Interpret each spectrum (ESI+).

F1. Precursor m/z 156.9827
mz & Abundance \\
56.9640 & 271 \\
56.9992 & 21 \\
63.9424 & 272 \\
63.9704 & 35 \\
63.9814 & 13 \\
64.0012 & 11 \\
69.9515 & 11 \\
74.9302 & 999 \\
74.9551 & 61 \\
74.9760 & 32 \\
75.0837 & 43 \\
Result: No confident match or formula. Observed at 0.6 min.

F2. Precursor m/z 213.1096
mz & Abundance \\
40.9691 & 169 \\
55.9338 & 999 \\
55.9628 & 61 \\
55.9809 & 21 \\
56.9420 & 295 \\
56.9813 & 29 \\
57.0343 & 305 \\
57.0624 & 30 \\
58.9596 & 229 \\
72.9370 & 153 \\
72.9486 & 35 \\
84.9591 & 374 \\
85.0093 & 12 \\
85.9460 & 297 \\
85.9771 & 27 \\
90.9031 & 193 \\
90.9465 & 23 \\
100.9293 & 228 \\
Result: Not annotated. Observed at 1.6 min.

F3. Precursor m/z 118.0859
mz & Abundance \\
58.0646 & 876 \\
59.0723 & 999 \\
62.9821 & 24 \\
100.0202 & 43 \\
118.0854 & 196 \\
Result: The ion is C5H12NO2+. (p = 1.00). Observed at 0.9 min.
Peak assignments: 58.0646 = C3H8N+; 118.0854 = precursor

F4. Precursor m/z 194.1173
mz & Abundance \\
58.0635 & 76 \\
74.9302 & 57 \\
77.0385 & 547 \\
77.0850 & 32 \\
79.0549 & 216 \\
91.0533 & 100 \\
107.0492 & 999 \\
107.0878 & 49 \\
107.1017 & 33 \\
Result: The ion is C11H16NO2+. (p = 0.99). Observed at 0.5 min.
Peak assignments: 77.0385 = C6H5+; 79.0549 = C6H7+; 91.0533 = C7H7+; 107.0492 = C7H7O+

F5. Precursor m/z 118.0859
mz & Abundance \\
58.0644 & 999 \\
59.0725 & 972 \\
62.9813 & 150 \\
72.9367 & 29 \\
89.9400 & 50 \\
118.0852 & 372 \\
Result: The ion is C5H12NO2+. (p = 1.00). Observed at 0.9 min.
Peak assignments: 58.0644 = C3H8N+; 118.0852 = precursor

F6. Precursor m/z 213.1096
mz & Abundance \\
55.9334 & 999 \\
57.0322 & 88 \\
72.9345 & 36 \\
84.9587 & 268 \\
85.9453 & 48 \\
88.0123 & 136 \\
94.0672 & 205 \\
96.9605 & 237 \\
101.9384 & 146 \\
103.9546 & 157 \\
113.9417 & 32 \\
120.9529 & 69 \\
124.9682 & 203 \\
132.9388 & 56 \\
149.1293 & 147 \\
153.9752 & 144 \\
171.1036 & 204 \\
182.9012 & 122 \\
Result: No confident match or formula. Observed at 1.5 min.

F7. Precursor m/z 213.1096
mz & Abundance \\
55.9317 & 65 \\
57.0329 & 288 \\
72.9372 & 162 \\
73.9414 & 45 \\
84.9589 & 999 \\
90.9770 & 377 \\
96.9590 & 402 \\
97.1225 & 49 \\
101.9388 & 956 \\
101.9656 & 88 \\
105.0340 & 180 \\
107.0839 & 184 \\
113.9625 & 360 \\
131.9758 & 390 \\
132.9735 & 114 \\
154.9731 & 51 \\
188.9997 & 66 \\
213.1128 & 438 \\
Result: Unknown. Observed at 1.5 min.

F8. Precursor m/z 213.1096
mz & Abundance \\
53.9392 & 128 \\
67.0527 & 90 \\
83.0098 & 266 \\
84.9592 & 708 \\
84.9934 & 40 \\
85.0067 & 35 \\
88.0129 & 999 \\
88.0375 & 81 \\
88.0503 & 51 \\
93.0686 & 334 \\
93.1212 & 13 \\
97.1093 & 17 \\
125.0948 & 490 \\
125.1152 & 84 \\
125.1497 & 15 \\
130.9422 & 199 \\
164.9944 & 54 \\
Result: Unassigned. Observed at 1.6 min.

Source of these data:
Species: Thapsia garganica
Preparation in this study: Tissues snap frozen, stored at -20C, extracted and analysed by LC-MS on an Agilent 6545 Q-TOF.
Title: Thapsia Chemical Defense
MassIVE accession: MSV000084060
